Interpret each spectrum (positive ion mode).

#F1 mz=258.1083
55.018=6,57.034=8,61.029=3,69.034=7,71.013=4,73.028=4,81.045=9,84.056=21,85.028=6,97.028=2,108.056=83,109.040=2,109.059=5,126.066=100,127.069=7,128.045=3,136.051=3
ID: Likely formula C10H15N3O5 ([M+H]+, ion C10H16N3O5+). Estimated probability 0.99. Retention time: 7.3 min.
Peaks: 55.018 = C3H3O+ | 57.034 = C3H5O+ | 69.034 = C4H5O+ | 81.045 = C4H5N2+ | 84.056 = C3H6N3+ | 85.028 = C4H5O2+ | 108.056 = C5H6N3+ | 126.066 = C5H8N3O+
Possible structures for C10H15N3O5 [M+H]+ (probability): CC(=O)c1ncn(C2OC(CO)C(O)C2O)c1N (in silico), p=0.15 | CC(=O)c1c[nH]c(=N)n1C1OC(CO)C(O)C1O (in silico), p=0.03 | something else, p=0.82

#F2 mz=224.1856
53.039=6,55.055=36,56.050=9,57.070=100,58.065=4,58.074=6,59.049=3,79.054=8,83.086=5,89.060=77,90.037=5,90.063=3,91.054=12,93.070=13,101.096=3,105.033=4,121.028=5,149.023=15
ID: Triethylene glycol monobutyl ether, CCCCOCCOCCOCCO; C10H22O4, [M+NH4]+. No standard was run. Estimated probability 0.98. Retention time: 7.3 min.
Peaks: 53.039 = C4H5+ | 55.055 = C4H7+ | 57.070 = C4H9+ (piece *CCCC) | 79.054 = C6H7+ | 83.086 = C6H11+ | 89.060 = C4H9O2+ (piece *CCOCCO) | 91.054 = C7H7+ | 93.070 = C7H9+
Possible structures for C10H22O4 [M+NH4]+ (probability): Triethylene glycol monobutyl ether, CCCCOCCOCCOCCO, p=0.98 | something else, p=0.02

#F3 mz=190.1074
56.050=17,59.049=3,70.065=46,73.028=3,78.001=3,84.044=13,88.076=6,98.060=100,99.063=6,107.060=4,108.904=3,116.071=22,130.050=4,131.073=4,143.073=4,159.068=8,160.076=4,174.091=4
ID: The ion is C8H16NO4+. Likely class: Carboxylic acids and derivatives. Estimated probability 1.00. Retention time: 7.3 min.
Peaks: 56.050 = C3H6N+ | 70.065 = C4H8N+ | 84.044 = C4H6NO+ | 88.076 = C4H10NO+ | 98.060 = C5H8NO+ (loss of C3H8O3) | 116.071 = C5H10NO2+ (loss of C3H6O2)

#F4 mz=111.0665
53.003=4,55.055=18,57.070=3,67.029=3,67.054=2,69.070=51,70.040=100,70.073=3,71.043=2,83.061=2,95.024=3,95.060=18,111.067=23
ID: The ion is C4H7N4+. Estimated probability 1.00. Retention time: 7.3 min.

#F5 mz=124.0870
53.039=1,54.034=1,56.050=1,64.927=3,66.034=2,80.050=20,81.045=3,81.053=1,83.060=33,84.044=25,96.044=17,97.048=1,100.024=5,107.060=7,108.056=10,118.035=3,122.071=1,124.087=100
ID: The ion is C6H10N3+. Estimated probability 0.99. Retention time: 7.3 min.
Peaks: 56.050 = C3H6N+ (loss of C3H4N2) | 66.034 = C4H4N+ (loss of C2H6N2) | 80.050 = C5H6N+ (loss of CH4N2) | 81.045 = C4H5N2+ (loss of C2H5N) | 83.060 = C4H7N2+ (loss of C2H3N) | 107.060 = C6H7N2+ (loss of NH3) | 108.056 = C5H6N3+ (loss of CH4) | 124.087 = precursor

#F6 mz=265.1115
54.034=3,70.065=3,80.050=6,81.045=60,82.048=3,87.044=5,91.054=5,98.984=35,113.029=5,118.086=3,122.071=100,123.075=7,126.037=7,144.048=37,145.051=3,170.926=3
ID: [M]+ of C12H17N4OS. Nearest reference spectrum Thiamine, Cc1ncc(C[n+]2csc(CCO)c2C)c(=N)[nH]1; the fit is partial, so an isomer is as likely. Retention time: 7.3 min.
Peaks: 54.034 = C3H4N+ | 80.050 = C5H6N+ | 81.045 = C4H5N2+ | 122.071 = C6H8N3+ | 126.037 = C6H8NS+ | 144.048 = C6H10NOS+

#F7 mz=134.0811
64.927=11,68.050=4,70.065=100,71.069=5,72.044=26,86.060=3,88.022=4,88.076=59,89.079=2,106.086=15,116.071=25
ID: [M+H]+ of C5H11NO3: N,N-Bis(2-hydroxyethyl)formamide, O=CN(CCO)CCO, or an isomer much like it. Estimated probability 0.94. Retention time: 7.4 min.
Peaks: 70.065 = C4H8N+ (loss of CH2O2 + H2O) | 72.044 = C3H6NO+ (loss of C2H6O2) | 88.076 = C4H10NO+ (loss of CH2O2) | 106.086 = C4H12NO2+ (loss of CO) | 116.071 = C5H10NO2+ (loss of H2O)
Possible structures for C5H11NO3 [M+H]+ (probability): N,N-Bis(2-hydroxyethyl)formamide, O=CN(CCO)CCO, p=0.29 | something else, p=0.71

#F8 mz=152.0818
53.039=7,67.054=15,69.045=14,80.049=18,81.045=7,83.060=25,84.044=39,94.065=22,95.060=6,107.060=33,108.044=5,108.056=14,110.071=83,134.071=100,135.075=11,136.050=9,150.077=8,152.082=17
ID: Likely formula C7H9N3O ([M+H]+, ion C7H10N3O+). Estimated probability 0.79. Retention time: 7.4 min.
Peaks: 53.039 = C4H5+ (loss of C3H5N3O) | 67.054 = C5H7+ (loss of C2H3N3O) | 69.045 = C3H5N2+ (loss of C4H5NO) | 80.049 = C5H6N+ (loss of C2H4N2O) | 81.045 = C4H5N2+ (loss of C3H5NO) | 83.060 = C4H7N2+ (loss of C3H3NO) | 84.044 = C4H6NO+ (loss of C3H4N2) | 94.065 = C6H8N+ (loss of CH2N2O) | 95.060 = C5H7N2+ (loss of C2H3NO) | 107.060 = C6H7N2+ (loss of CH3NO) | 108.044 = C6H6NO+ (loss of CH4N2) | 108.056 = C5H6N3+ (loss of C2H4O) | 110.071 = C5H8N3+ (loss of C2H2O) | 134.071 = C7H8N3+ (loss of H2O) | 136.050 = C6H6N3O+ (loss of CH4)

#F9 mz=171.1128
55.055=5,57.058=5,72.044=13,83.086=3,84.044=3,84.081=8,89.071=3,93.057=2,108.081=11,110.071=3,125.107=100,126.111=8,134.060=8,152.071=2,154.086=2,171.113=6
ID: Likely formula C8H14N2O2 ([M+H]+, ion C8H15N2O2+). Estimated probability 0.96. Retention time: 7.4 min.
Peaks: 55.055 = C4H7+ | 72.044 = C3H6NO+ (loss of C5H9NO) | 84.081 = C5H10N+ (loss of C3H5NO2) | 108.081 = C7H10N+ (loss of CH5NO2) | 125.107 = C7H13N2+ (loss of CH2O2) | 171.113 = precursor

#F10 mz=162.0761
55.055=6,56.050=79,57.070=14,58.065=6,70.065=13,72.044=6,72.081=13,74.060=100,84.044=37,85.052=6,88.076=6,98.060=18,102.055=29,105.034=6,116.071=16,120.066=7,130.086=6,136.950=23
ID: Likely formula C6H11NO4 ([M+H]+, ion C6H12NO4+). Estimated probability 0.95. Retention time: 7.4 min.
Peaks: 55.055 = C4H7+ | 56.050 = C3H6N+ | 57.070 = C4H9+ | 58.065 = C3H8N+ | 70.065 = C4H8N+ (loss of C2H4O4) | 72.044 = C3H6NO+ (loss of C3H6O3) | 72.081 = C4H10N+ (loss of C2H2O4) | 74.060 = C3H8NO+ (loss of C3H4O3) | 84.044 = C4H6NO+ (loss of C2H6O3) | 88.076 = C4H10NO+ (loss of C2H2O3) | 98.060 = C5H8NO+ (loss of CH2O2 + H2O) | 102.055 = C4H8NO2+ (loss of C2H4O2) | 116.071 = C5H10NO2+ (loss of CH2O2) | 120.066 = C4H10NO3+ (loss of C2H2O)
Possible structures for C6H11NO4 [M+H]+ (probability): N-acetyl-threonine, CC(=O)NC(C(=O)O)C(C)O, p=0.25 | O-acetyl-threonine, CC(=O)OC(C)C(N)C(=O)O, p=0.06 | something else, p=0.69

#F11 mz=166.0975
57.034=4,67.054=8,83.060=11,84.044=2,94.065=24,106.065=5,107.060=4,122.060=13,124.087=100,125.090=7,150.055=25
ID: Likely formula C8H11N3O ([M+H]+, ion C8H12N3O+). Estimated probability 1.00. Retention time: 7.4 min.
Peaks: 57.034 = C3H5O+ | 67.054 = C5H7+ (loss of C3H5N3O) | 83.060 = C4H7N2+ (loss of C4H5NO) | 94.065 = C6H8N+ (loss of C2H4N2O) | 106.065 = C7H8N+ (loss of CH4N2O) | 122.060 = C7H8NO+ (loss of CH4N2) | 124.087 = C6H10N3+ (loss of C2H2O)

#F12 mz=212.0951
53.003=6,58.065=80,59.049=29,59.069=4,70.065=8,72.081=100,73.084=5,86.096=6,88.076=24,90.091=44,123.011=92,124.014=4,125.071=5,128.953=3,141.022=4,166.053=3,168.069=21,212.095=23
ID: The ion is C7H18NO4S+. Estimated probability 1.00. Retention time: 7.4 min.
Peaks: 53.003 = C3HO+ | 58.065 = C3H8N+ | 59.049 = C3H7O+ | 70.065 = C4H8N+ | 72.081 = C4H10N+ | 86.096 = C5H12N+ | 88.076 = C4H10NO+ | 90.091 = C4H12NO+ | 123.011 = C3H7O3S+ (loss of C4H11NO) | 168.069 = C5H14NO3S+ (loss of C2H4O) | 212.095 = precursor
Possible structures for C7H17NO4S [M+H]+ (probability): C[N+](C)(CCO)CCCS(=O)(=O)[O-], p=0.30 | something else, p=0.70

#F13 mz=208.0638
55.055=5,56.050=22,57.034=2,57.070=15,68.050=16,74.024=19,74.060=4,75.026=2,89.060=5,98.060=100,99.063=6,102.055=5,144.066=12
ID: Likely formula C7H13NO4S ([M+H]+, ion C7H14NO4S+). Likely class: Carboxylic acids and derivatives. Estimated probability 0.96. Retention time: 7.4 min.
Peaks: 55.055 = C4H7+ | 56.050 = C3H6N+ | 57.070 = C4H9+ | 68.050 = C4H6N+ | 74.024 = C2H4NO2+ | 74.060 = C3H8NO+ | 89.060 = C4H9O2+ | 98.060 = C5H8NO+ | 102.055 = C4H8NO2+ | 144.066 = C6H10NO3+ (loss of CH4OS)

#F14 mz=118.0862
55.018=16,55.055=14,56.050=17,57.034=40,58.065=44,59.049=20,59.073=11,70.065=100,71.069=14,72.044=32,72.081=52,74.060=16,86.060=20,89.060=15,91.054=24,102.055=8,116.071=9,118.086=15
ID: The ion is C5H12NO2+. Estimated probability 1.00. Retention time: 7.5 min.
Peaks: 55.018 = C3H3O+ (loss of C2H9NO) | 55.055 = C4H7+ (loss of CH5NO2) | 57.034 = C3H5O+ (loss of C2H7NO) | 59.049 = C3H7O+ (loss of C2H5NO) | 89.060 = C4H9O2+ (loss of CH3N) | 118.086 = precursor

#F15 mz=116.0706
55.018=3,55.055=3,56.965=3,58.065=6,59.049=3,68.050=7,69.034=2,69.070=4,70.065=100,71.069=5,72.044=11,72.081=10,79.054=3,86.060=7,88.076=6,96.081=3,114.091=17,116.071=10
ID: The ion is C5H10NO2+. Estimated probability 1.00. Retention time: 7.5 min.
Peaks: 58.065 = C3H8N+ (loss of C2H2O2) | 68.050 = C4H6N+ (loss of CH4O2) | 70.065 = C4H8N+ (loss of CH2O2) | 72.044 = C3H6NO+ (loss of C2H4O) | 72.081 = C4H10N+ (loss of CO2) | 86.060 = C4H8NO+ (loss of CH2O) | 88.076 = C4H10NO+ (loss of CO) | 116.071 = precursor

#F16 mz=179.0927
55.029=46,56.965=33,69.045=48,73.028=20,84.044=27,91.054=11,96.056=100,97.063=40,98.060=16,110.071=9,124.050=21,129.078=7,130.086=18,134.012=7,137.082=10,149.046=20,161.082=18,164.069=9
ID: The ion is C8H11N4O+. Estimated probability 0.94. Retention time: 7.5 min.
Peaks: 55.029 = C2H3N2+ | 69.045 = C3H5N2+ | 84.044 = C4H6NO+ (loss of C4H5N3) | 96.056 = C4H6N3+ (loss of C4H5NO) | 110.071 = C5H8N3+ (loss of C3H3NO) | 124.050 = C5H6N3O+ (loss of C3H5N) | 137.082 = C6H9N4+ (loss of C2H2O) | 149.046 = C6H5N4O+ (loss of C2H6) | 161.082 = C8H9N4+ (loss of H2O)

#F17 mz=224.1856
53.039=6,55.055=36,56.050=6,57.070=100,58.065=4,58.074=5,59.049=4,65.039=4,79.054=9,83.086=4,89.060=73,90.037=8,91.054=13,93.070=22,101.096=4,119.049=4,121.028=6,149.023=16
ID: Triethylene glycol monobutyl ether, CCCCOCCOCCOCCO; C10H22O4, [M+NH4]+. No standard was run. Estimated probability 0.97. Retention time: 7.5 min.
Peaks: 53.039 = C4H5+ | 55.055 = C4H7+ | 57.070 = C4H9+ (piece *CCCC) | 79.054 = C6H7+ | 83.086 = C6H11+ | 89.060 = C4H9O2+ (piece *CCOCCO) | 91.054 = C7H7+ | 93.070 = C7H9+
Possible structures for C10H22O4 [M+NH4]+ (probability): Triethylene glycol monobutyl ether, CCCCOCCOCCOCCO, p=0.97 | something else, p=0.03

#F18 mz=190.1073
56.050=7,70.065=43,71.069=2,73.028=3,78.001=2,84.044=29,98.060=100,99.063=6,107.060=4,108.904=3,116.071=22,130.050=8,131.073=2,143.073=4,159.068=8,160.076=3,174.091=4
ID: The ion is C8H16NO4+. Estimated probability 1.00. Retention time: 7.5 min.
Peaks: 56.050 = C3H6N+ | 70.065 = C4H8N+ | 84.044 = C4H6NO+ | 98.060 = C5H8NO+ (loss of C3H8O3) | 116.071 = C5H10NO2+ (loss of C3H6O2) | 130.050 = C5H8NO3+ (loss of C3H8O)

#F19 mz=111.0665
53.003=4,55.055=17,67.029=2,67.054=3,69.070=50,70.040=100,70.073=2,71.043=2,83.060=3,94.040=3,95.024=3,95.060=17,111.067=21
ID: The ion is C4H7N4+. Estimated probability 1.00. Retention time: 7.5 min.

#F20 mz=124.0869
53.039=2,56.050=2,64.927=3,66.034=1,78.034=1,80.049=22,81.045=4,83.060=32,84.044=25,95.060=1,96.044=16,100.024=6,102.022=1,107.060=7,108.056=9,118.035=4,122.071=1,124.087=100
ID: The ion is C6H10N3+. Estimated probability 0.99. Retention time: 7.5 min.
Peaks: 53.039 = C4H5+ (loss of C2H5N3) | 56.050 = C3H6N+ (loss of C3H4N2) | 66.034 = C4H4N+ (loss of C2H6N2) | 80.049 = C5H6N+ (loss of CH4N2) | 81.045 = C4H5N2+ (loss of C2H5N) | 83.060 = C4H7N2+ (loss of C2H3N) | 107.060 = C6H7N2+ (loss of NH3) | 108.056 = C5H6N3+ (loss of CH4) | 124.087 = precursor

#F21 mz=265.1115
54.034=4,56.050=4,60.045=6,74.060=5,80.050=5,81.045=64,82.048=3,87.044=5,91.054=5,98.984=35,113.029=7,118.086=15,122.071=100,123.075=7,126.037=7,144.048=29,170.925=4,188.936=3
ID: The ion is C12H17N4OS+. Estimated probability 0.97. Retention time: 7.5 min.
Peaks: 56.050 = C3H6N+ | 60.045 = C2H6NO+ | 74.060 = C3H8NO+ | 80.050 = C5H6N+ | 81.045 = C4H5N2+ | 91.054 = C7H7+ | 122.071 = C6H8N3+ | 126.037 = C6H8NS+ | 144.048 = C6H10NOS+

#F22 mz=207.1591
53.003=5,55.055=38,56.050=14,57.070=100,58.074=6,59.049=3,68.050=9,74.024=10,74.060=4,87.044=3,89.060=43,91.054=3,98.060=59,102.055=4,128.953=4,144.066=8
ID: Likely formula C10H22O4 ([M+H]+, ion C10H23O4+). Likely class: Organooxygen compounds. Estimated probability 0.99. Retention time: 7.6 min.
Peaks: 53.003 = C3HO+ | 55.055 = C4H7+ | 57.070 = C4H9+ | 89.060 = C4H9O2+
Possible structures for C10H22O4 [M+H]+ (probability): Triethylene glycol monobutyl ether, CCCCOCCOCCOCCO, p=0.24 | something else, p=0.76

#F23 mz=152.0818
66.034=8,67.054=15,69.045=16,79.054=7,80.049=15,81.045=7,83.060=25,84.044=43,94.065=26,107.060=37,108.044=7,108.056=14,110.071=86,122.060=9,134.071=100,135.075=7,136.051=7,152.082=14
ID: Likely formula C7H9N3O ([M+H]+, ion C7H10N3O+). Estimated probability 0.79. Retention time: 7.6 min.
Peaks: 66.034 = C4H4N+ (loss of C3H6N2O) | 67.054 = C5H7+ (loss of C2H3N3O) | 69.045 = C3H5N2+ (loss of C4H5NO) | 79.054 = C6H7+ (loss of CH3N3O) | 80.049 = C5H6N+ (loss of C2H4N2O) | 81.045 = C4H5N2+ (loss of C3H5NO) | 83.060 = C4H7N2+ (loss of C3H3NO) | 84.044 = C4H6NO+ (loss of C3H4N2) | 94.065 = C6H8N+ (loss of CH2N2O) | 107.060 = C6H7N2+ (loss of CH3NO) | 108.044 = C6H6NO+ (loss of CH4N2) | 108.056 = C5H6N3+ (loss of C2H4O) | 110.071 = C5H8N3+ (loss of C2H2O) | 134.071 = C7H8N3+ (loss of H2O) | 136.051 = C6H6N3O+ (loss of CH4)

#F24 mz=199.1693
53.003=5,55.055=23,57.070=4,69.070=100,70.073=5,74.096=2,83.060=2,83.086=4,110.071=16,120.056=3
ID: The ion is C12H23O2+. Estimated probability 1.00. Retention time: 7.6 min.
Peaks: 53.003 = C3HO+ | 55.055 = C4H7+ | 57.070 = C4H9+ | 69.070 = C5H9+ | 83.086 = C6H11+

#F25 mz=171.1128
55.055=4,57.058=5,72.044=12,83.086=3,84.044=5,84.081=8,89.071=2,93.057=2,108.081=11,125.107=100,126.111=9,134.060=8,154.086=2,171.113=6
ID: Likely formula C8H14N2O2 ([M+H]+, ion C8H15N2O2+). Estimated probability 0.96. Retention time: 7.6 min.
Peaks: 55.055 = C4H7+ | 72.044 = C3H6NO+ (loss of C5H9NO) | 84.044 = C4H6NO+ (loss of C4H9NO) | 84.081 = C5H10N+ (loss of C3H5NO2) | 108.081 = C7H10N+ (loss of CH5NO2) | 125.107 = C7H13N2+ (loss of CH2O2) | 171.113 = precursor

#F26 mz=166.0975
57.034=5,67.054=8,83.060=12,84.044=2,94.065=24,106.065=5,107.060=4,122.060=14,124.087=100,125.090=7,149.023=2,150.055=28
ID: Likely formula C8H11N3O ([M+H]+, ion C8H12N3O+). Estimated probability 1.00. Retention time: 7.6 min.
Peaks: 57.034 = C3H5O+ | 67.054 = C5H7+ (loss of C3H5N3O) | 83.060 = C4H7N2+ (loss of C4H5NO) | 94.065 = C6H8N+ (loss of C2H4N2O) | 106.065 = C7H8N+ (loss of CH4N2O) | 107.060 = C6H7N2+ (loss of C2H5NO) | 122.060 = C7H8NO+ (loss of CH4N2) | 124.087 = C6H10N3+ (loss of C2H2O)

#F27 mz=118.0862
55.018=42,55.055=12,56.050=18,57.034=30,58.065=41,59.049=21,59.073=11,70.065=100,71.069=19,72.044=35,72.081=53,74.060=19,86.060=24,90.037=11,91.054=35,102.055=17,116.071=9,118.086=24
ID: The ion is C5H12NO2+. Estimated probability 1.00. Retention time: 7.6 min.
Peaks: 55.018 = C3H3O+ (loss of C2H9NO) | 55.055 = C4H7+ (loss of CH5NO2) | 57.034 = C3H5O+ (loss of C2H7NO) | 59.049 = C3H7O+ (loss of C2H5NO) | 118.086 = precursor

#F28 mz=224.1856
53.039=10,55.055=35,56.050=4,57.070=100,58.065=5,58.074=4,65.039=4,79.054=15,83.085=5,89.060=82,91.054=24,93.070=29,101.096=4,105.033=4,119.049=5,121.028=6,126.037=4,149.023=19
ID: Triethylene glycol monobutyl ether, CCCCOCCOCCOCCO; C10H22O4, [M+NH4]+. No standard was run. Estimated probability 0.97. Retention time: 7.7 min.
Peaks: 53.039 = C4H5+ | 55.055 = C4H7+ | 57.070 = C4H9+ (piece *CCCC) | 79.054 = C6H7+ | 83.085 = C6H11+ | 89.060 = C4H9O2+ (piece *CCOCCO) | 91.054 = C7H7+ | 93.070 = C7H9+
Possible structures for C10H22O4 [M+NH4]+ (probability): Triethylene glycol monobutyl ether, CCCCOCCOCCOCCO, p=0.97 | something else, p=0.03

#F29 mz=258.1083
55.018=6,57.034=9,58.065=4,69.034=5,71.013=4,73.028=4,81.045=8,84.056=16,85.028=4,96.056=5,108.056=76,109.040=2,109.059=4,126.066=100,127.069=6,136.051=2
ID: Likely formula C10H15N3O5 ([M+H]+, ion C10H16N3O5+). Estimated probability 0.99. Retention time: 7.7 min.
Peaks: 55.018 = C3H3O+ | 57.034 = C3H5O+ | 69.034 = C4H5O+ | 73.028 = C3H5O2+ | 81.045 = C4H5N2+ | 84.056 = C3H6N3+ | 85.028 = C4H5O2+ | 96.056 = C4H6N3+ | 108.056 = C5H6N3+ | 126.066 = C5H8N3O+
Possible structures for C10H15N3O5 [M+H]+ (probability): CC(=O)c1ncn(C2OC(CO)C(O)C2O)c1N (in silico), p=0.15 | CC(=O)c1c[nH]c(=N)n1C1OC(CO)C(O)C1O (in silico), p=0.03 | something else, p=0.82

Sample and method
Organism or sample type: Escherichia coli
Instrument: Exactive (Thermo Scientific)
Study design: Untargeted LC-MS metabolomics of Escherichia coli treated with eight antibacterial compounds, with blinded analysis to infer modes of action. An untreated control was followed over 4 h to show metabolome drift over time.
Dataset: MetaboLights MTBLS464 - GNPS Untargeted Metabolomics To Ascertain Antibiotic Modes of Action
